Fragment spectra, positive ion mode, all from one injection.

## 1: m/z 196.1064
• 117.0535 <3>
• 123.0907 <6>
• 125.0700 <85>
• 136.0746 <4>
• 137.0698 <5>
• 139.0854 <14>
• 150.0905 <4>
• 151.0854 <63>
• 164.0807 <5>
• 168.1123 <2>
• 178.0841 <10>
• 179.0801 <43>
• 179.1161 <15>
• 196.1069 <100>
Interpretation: Best ion formula, uncertain: C9H14N3O2+. Confidence 0.89. Eluted at 42 s.
Fragment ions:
  m/z 123.0907 C7H11N2+ loss of C2H3NO2
  m/z 125.0700 C6H9N2O+ loss of C3H5NO
  m/z 136.0746 C8H10NO+ loss of CH4N2O
  m/z 137.0698 C7H9N2O+ loss of C2H5NO
  m/z 139.0854 C7H11N2O+ loss of C2H3NO
  m/z 151.0854 C8H11N2O+ loss of CH3NO
  m/z 164.0807 C8H10N3O+ loss of CH4O
  m/z 179.0801 C9H11N2O2+ loss of NH3
  m/z 196.1069 C9H14N3O2+ (precursor)

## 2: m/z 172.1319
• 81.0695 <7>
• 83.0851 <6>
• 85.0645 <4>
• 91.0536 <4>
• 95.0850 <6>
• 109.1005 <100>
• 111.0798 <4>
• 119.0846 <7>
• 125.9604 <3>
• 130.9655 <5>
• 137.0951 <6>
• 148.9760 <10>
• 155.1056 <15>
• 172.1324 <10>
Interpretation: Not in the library, but it fragments like FA 9:2 offset by +17.0265 = +H3N. Ion formula C9H18NO2+. The scaffold is a hypothesis. Eluted at 128 s.
Fragment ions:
  m/z 81.0695 C6H9+ loss of C3H9NO2
  m/z 83.0851 C6H11+ loss of C3H7NO2
  m/z 85.0645 C5H9O+ loss of C4H9NO
  m/z 91.0536 C7H7+ loss of C2H11NO2
  m/z 95.0850 C7H11+ loss of C2H7NO2
  m/z 109.1005 C8H13+ loss of CH5NO2
  m/z 111.0798 C7H11O+ loss of C2H7NO
  m/z 119.0846 C9H11+ loss of 2 H2O + NH3
  m/z 137.0951 C9H13O+ loss of H2O + NH3
  m/z 155.1056 C9H15O2+ loss of NH3
  m/z 172.1324 C9H18NO2+ (precursor)

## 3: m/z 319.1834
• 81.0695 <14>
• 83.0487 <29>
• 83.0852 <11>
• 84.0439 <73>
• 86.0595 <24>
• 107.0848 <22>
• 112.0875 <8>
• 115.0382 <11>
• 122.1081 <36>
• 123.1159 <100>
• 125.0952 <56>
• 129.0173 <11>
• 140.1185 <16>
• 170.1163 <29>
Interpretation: Ion C14H27N2O6+, likely [M+NH4]+ of C14H23NO6; structure open. Likely class: Fatty Acyls. Another ion of the same compound would help confirm this. Confidence 0.88. Eluted at 272 s.
Fragment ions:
  m/z 81.0695 C6H9+
  m/z 83.0487 C5H7O+
  m/z 83.0852 C6H11+
  m/z 84.0439 C4H6NO+
  m/z 86.0595 C4H8NO+
  m/z 107.0848 C8H11+
  m/z 115.0382 C5H7O3+
  m/z 123.1159 C9H15+
  m/z 125.0952 C8H13O+
  m/z 129.0173 C5H5O4+
  m/z 170.1163 C9H16NO2+

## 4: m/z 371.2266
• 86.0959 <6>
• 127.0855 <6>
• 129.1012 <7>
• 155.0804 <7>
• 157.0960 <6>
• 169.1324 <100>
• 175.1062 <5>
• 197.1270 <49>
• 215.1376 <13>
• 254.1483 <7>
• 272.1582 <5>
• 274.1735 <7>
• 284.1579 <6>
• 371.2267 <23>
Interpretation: Ion C17H31N4O5+, likely [M+H]+ of C17H30N4O5; structure open. Confidence 0.92. Eluted at 89 s.
Fragment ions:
  m/z 86.0959 C5H12N+
  m/z 127.0855 C6H11N2O+
  m/z 129.1012 C6H13N2O+
  m/z 155.0804 C7H11N2O2+
  m/z 157.0960 C7H13N2O2+
  m/z 169.1324 C9H17N2O+
  m/z 175.1062 C7H15N2O3+
  m/z 197.1270 C10H17N2O2+
  m/z 215.1376 C10H19N2O3+
  m/z 254.1483 C12H20N3O3+
  m/z 272.1582 C12H22N3O4+ loss of C5H9NO
  m/z 274.1735 C12H24N3O4+ loss of C5H7NO
  m/z 284.1579 C13H22N3O4+ loss of C4H9NO
  m/z 371.2267 C17H31N4O5+ (precursor)

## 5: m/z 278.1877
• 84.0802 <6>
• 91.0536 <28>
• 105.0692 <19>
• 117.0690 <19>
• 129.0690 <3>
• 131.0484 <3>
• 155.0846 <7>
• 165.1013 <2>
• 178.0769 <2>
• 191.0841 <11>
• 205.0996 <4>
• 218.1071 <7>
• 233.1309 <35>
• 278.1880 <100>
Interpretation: Putatively Amitriptyline (C20H23N, [M+H]+): CN(C)CCC=C1c2ccccc2CCc2ccccc21 No standard was run, so an isomer is possible. (Benzenoids / Dibenzocycloheptenes). Eluted at 208 s.
Fragment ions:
  m/z 84.0802 C5H10N+
  m/z 91.0536 C7H7+ benzyl/tropylium
  m/z 105.0692 C8H9+
  m/z 117.0690 C9H9+
  m/z 129.0690 C10H9+
  m/z 155.0846 C12H11+
  m/z 191.0841 C15H11+ loss of C5H13N
  m/z 205.0996 C16H13+ (piece *C=C1c2ccccc2CCc2ccccc21)
  m/z 218.1071 C17H14+•
  m/z 233.1309 C18H17+ loss of C2H7N
  m/z 278.1880 C20H24N+ (precursor)

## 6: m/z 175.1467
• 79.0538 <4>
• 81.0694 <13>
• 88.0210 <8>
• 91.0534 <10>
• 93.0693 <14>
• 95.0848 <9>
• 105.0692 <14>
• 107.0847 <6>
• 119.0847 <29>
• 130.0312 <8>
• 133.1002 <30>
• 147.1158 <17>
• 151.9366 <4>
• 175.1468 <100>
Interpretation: The ion is C13H19+. Confidence 1.00. Eluted at 227 s.
Candidates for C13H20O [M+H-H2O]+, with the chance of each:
  2,5,5-trimethyl-1,3,6,7-tetrahydronaphthalen-2-ol, CC1(O)CC=C2C(=CCCC2(C)C)C1 (12%)
  CC1=CC2=CC(O)CC(C)(C)C2CC1 (in silico) (3%)
  something else (85%)
Fragment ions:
  m/z 79.0538 C6H7+ loss of C7H12
  m/z 81.0694 C6H9+ loss of C7H10
  m/z 91.0534 C7H7+ loss of C6H12
  m/z 93.0693 C7H9+ loss of C6H10
  m/z 95.0848 C7H11+ loss of C6H8
  m/z 105.0692 C8H9+ loss of C5H10
  m/z 107.0847 C8H11+ loss of C5H8
  m/z 119.0847 C9H11+ loss of C4H8
  m/z 133.1002 C10H13+ loss of C3H6
  m/z 147.1158 C11H15+ loss of C2H4
  m/z 175.1468 C13H19+ (precursor)

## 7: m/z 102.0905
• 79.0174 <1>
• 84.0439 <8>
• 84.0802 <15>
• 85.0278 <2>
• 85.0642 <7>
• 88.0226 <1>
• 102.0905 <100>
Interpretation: The ion is C5H12NO+. Confidence 1.00. Eluted at 45 s.
Fragment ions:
  m/z 84.0802 C5H10N+ loss of H2O
  m/z 85.0642 C5H9O+ loss of NH3
  m/z 102.0905 C5H12NO+ (precursor)

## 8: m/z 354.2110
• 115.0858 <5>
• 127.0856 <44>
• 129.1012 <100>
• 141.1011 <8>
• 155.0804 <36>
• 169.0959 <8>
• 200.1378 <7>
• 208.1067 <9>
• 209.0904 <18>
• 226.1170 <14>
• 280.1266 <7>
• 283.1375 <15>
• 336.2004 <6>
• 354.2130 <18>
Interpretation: Ion C16H28N5O4+, likely [M+H]+ of C16H27N5O4; structure open. Confidence 0.92. Eluted at 36 s.
Fragment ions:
  m/z 115.0858 C5H11N2O+
  m/z 127.0856 C6H11N2O+
  m/z 129.1012 C6H13N2O+
  m/z 141.1011 C7H13N2O+
  m/z 155.0804 C7H11N2O2+
  m/z 169.0959 C8H13N2O2+
  m/z 200.1378 C9H18N3O2+
  m/z 208.1067 C10H14N3O2+
  m/z 209.0904 C10H13N2O3+
  m/z 226.1170 C10H16N3O3+
  m/z 280.1266 C13H18N3O4+ loss of C3H10N2
  m/z 283.1375 C12H19N4O4+ loss of C4H9N
  m/z 336.2004 C16H26N5O3+ loss of H2O
  m/z 354.2130 C16H28N5O4+ (precursor)

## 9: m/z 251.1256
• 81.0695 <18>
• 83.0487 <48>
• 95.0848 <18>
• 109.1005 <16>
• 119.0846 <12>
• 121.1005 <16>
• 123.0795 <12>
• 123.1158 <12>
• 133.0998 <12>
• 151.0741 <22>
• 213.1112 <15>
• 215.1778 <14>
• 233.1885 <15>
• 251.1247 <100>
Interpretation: The ion is C14H19O4+. Confidence 1.00. Eluted at 243 s.
Fragment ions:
  m/z 81.0695 C6H9+
  m/z 83.0487 C5H7O+
  m/z 95.0848 C7H11+
  m/z 109.1005 C8H13+
  m/z 119.0846 C9H11+
  m/z 121.1005 C9H13+
  m/z 123.0795 C8H11O+
  m/z 123.1158 C9H15+
  m/z 133.0998 C10H13+
  m/z 151.0741 C9H11O2+
  m/z 213.1112 C11H17O4+ loss of C3H2
  m/z 251.1247 C14H19O4+ (precursor)

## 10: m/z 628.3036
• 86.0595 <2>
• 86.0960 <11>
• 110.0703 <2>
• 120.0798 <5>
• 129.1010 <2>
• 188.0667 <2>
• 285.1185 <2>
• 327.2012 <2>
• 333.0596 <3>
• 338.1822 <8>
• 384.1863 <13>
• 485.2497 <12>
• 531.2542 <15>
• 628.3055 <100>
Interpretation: Ion C33H43N5NaO6+, likely [M+Na]+ of C33H43N5O6; structure open. Confidence 0.96. Eluted at 173 s.
Candidates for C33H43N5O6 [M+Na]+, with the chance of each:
  CC(C)C(N)C(=O)N1CCCC1C(=O)NC(Cc1ccccc1)C(=O)NC(Cc1ccccc1)C(=O)N1CCCC1C(=O)O (in silico) (15%)
  CC=C(NC(=O)C(N)C(C)CC)C(=O)NC(Cc1ccccc1)C(=O)NC(Cc1ccccc1)C(=O)N1CCCC1C(=O)O (in silico) (3%)
  something else (82%)
Fragment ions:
  m/z 86.0595 C4H8NO+
  m/z 86.0960 C5H12N+
  m/z 110.0703 C5H8N3+
  m/z 120.0798 C8H10N+
  m/z 129.1010 C6H13N2O+
  m/z 188.0667 C9H11NNaO2+
  m/z 338.1822 C18H25N3NaO2+
  m/z 628.3055 C33H43N5NaO6+ (precursor)

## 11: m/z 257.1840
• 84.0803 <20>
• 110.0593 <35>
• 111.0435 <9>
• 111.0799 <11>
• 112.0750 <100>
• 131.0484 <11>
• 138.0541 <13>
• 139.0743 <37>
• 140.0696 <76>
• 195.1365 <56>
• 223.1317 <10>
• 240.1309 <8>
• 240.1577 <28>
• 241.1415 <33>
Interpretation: The ion is C13H25N2O3+. Confidence 0.93. Eluted at 167 s.
Fragment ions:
  m/z 84.0803 C5H10N+
  m/z 110.0593 C6H8NO+
  m/z 111.0435 C6H7O2+
  m/z 111.0799 C7H11O+
  m/z 112.0750 C6H10NO+
  m/z 131.0484 C9H7O+
  m/z 138.0541 C7H8NO2+
  m/z 139.0743 C8H11O2+
  m/z 140.0696 C7H10NO2+
  m/z 195.1365 C12H19O2+ loss of CH6N2O
  m/z 240.1577 C13H22NO3+ loss of NH3

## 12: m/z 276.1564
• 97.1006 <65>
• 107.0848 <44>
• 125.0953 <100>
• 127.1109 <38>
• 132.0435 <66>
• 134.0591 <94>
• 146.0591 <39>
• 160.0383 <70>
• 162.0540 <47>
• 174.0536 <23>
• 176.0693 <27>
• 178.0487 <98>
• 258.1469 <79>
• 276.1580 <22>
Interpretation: Ion C16H22NO3+, likely [M+H]+ of C16H21NO3; structure open. Confidence 0.79. Eluted at 248 s.
Candidates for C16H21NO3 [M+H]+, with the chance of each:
  3-Heptyl-3-hydroxy-2,4(1H,3H)-quinoline-dione, CCCCCCCC1(O)C(=O)c2ccccc2N=C1O (28%)
  something else (72%)
Fragment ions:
  m/z 97.1006 C7H13+
  m/z 107.0848 C8H11+
  m/z 125.0953 C8H13O+
  m/z 127.1109 C8H15O+
  m/z 132.0435 C8H6NO+
  m/z 134.0591 C8H8NO+
  m/z 146.0591 C9H8NO+
  m/z 160.0383 C9H6NO2+
  m/z 162.0540 C9H8NO2+
  m/z 174.0536 C10H8NO2+
  m/z 176.0693 C10H10NO2+
  m/z 178.0487 C9H8NO3+ loss of C7H14
  m/z 258.1469 C16H20NO2+ loss of H2O
  m/z 276.1580 C16H22NO3+ (precursor)

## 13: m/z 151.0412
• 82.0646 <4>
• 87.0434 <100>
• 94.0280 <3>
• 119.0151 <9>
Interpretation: Ion C5H11O3S+, likely [M+H]+ of C5H10O3S; structure open. Confidence 0.96. Eluted at 29 s.
Fragment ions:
  m/z 87.0434 C4H7O2+ loss of CH4OS
  m/z 119.0151 C4H7O2S+ loss of CH4O

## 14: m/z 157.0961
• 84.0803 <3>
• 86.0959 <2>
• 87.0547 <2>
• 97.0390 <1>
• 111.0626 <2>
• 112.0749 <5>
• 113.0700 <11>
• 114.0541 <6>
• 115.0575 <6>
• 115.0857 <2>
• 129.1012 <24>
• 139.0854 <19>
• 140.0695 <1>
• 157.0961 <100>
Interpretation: The ion is C7H13N2O2+. Confidence 1.00. Eluted at 36 s.
Fragment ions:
  m/z 84.0803 C5H10N+ loss of C2H3NO2
  m/z 86.0959 C5H12N+ loss of C2HNO2
  m/z 87.0547 C3H7N2O+ loss of C4H6O
  m/z 97.0390 C4H5N2O+ loss of C3H8O
  m/z 112.0749 C6H10NO+ loss of CH3NO
  m/z 113.0700 C5H9N2O+ loss of C2H4O
  m/z 114.0541 C5H8NO2+ loss of C2H5N
  m/z 115.0857 C5H11N2O+ loss of C2H2O
  m/z 129.1012 C6H13N2O+ loss of CO
  m/z 139.0854 C7H11N2O+ loss of H2O
  m/z 140.0695 C7H10NO2+ loss of NH3
  m/z 157.0961 C7H13N2O2+ (precursor)

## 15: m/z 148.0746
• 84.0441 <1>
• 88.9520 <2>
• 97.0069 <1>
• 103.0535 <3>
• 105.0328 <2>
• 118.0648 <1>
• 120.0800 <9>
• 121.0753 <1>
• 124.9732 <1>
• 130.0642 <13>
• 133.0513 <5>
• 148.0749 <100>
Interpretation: [M+H]+, C9H9NO, CC1C(=O)Nc2ccccc21, 3-methyl-2-oxindole [level 2] Could also be Cc1c(O)[nH]c2ccccc12. Eluted at 63 s.
Fragment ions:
  m/z 103.0535 C8H7+ loss of CH3NO
  m/z 105.0328 C7H5O+ loss of C2H5N
  m/z 120.0800 C8H10N+ loss of CO
  m/z 130.0642 C9H8N+ loss of H2O
  m/z 133.0513 C8H7NO+•
  m/z 148.0749 C9H10NO+ (precursor)

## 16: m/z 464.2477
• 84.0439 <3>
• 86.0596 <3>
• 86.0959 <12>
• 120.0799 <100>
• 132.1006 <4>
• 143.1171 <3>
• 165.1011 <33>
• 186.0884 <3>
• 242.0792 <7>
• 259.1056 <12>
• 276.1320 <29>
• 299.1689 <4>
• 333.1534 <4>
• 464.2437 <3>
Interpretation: Ion C22H34N5O6+, likely [M+H]+ of C22H33N5O6; structure open. Confidence 0.98. Eluted at 129 s.
Fragment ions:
  m/z 86.0959 C5H12N+
  m/z 120.0799 C8H10N+
  m/z 165.1011 C9H13N2O+
  m/z 242.0792 C14H12NO3+
  m/z 259.1056 C14H15N2O3+
  m/z 276.1320 C14H18N3O3+
  m/z 464.2437 C22H34N5O6+ (precursor)

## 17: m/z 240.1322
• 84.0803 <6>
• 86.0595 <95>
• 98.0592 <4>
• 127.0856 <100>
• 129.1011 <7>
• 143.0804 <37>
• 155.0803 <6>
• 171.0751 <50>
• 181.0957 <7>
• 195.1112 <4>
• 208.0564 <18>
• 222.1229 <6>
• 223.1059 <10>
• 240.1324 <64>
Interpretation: The ion is C11H18N3O3+. Likely class: Carboxylic acids and derivatives. Confidence 0.97. Eluted at 26 s.
Fragment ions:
  m/z 84.0803 C5H10N+
  m/z 86.0595 C4H8NO+
  m/z 127.0856 C6H11N2O+
  m/z 129.1011 C6H13N2O+
  m/z 143.0804 C6H11N2O2+ loss of C5H7NO
  m/z 155.0803 C7H11N2O2+ loss of C4H7NO
  m/z 171.0751 C7H11N2O3+ loss of C4H7N
  m/z 181.0957 C9H13N2O2+ loss of C2H5NO
  m/z 222.1229 C11H16N3O2+ loss of H2O
  m/z 223.1059 C11H15N2O3+ loss of NH3
  m/z 240.1324 C11H18N3O3+ (precursor)

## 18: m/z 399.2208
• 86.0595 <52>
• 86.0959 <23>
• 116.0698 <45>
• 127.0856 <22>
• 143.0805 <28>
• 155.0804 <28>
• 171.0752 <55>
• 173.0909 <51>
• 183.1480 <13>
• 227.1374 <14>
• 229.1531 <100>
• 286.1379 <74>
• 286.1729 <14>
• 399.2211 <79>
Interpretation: Ion C18H31N4O6+, likely [M+H]+ of C18H30N4O6; structure open. Confidence 0.96. Eluted at 87 s.
Fragment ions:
  m/z 86.0595 C4H8NO+
  m/z 86.0959 C5H12N+
  m/z 116.0698 C5H10NO2+
  m/z 127.0856 C6H11N2O+
  m/z 143.0805 C6H11N2O2+
  m/z 155.0804 C7H11N2O2+
  m/z 171.0752 C7H11N2O3+
  m/z 173.0909 C7H13N2O3+
  m/z 183.1480 C10H19N2O+
  m/z 227.1374 C11H19N2O3+
  m/z 229.1531 C11H21N2O3+
  m/z 286.1379 C12H20N3O5+
  m/z 286.1729 C13H24N3O4+
  m/z 399.2211 C18H31N4O6+ (precursor)

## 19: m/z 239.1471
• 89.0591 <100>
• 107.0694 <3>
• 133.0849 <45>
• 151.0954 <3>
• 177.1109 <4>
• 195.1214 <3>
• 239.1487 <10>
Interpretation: The ion is C10H23O6+. Likely class: Organooxygen compounds. Confidence 1.00. Eluted at 53 s.
Fragment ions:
  m/z 89.0591 C4H9O2+
  m/z 133.0849 C6H13O3+
  m/z 177.1109 C8H17O4+ loss of C2H6O2
  m/z 239.1487 C10H23O6+ (precursor)

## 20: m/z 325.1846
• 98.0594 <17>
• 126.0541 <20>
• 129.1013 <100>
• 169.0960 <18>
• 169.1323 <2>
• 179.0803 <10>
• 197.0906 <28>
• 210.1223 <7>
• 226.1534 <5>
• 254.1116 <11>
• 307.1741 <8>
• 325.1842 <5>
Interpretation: Ion C15H25N4O4+, likely [M+H]+ of C15H24N4O4; structure open. Confidence 0.91. Eluted at 87 s.
Candidates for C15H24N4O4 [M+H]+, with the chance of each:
  CC(NC(=O)C1CCCN1C=O)C(=O)NCC(=O)N1CCCC1 (in silico) (16%)
  something else (84%)
Fragment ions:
  m/z 98.0594 C5H8NO+
  m/z 126.0541 C6H8NO2+
  m/z 129.1013 C6H13N2O+
  m/z 169.0960 C8H13N2O2+
  m/z 179.0803 C9H11N2O2+
  m/z 197.0906 C9H13N2O3+
  m/z 210.1223 C10H16N3O2+
  m/z 226.1534 C11H20N3O2+ loss of C4H5NO2
  m/z 254.1116 C11H16N3O4+ loss of C4H9N
  m/z 307.1741 C15H23N4O3+ loss of H2O
  m/z 325.1842 C15H25N4O4+ (precursor)

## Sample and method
Source: Homo sapiens
MS platform: Q Exactive
Method: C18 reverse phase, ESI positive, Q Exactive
Clinical group: no disease reported
Extract: methanol-water (1:1)
Material: tooth powder
Dataset: phase2 1000 teeth
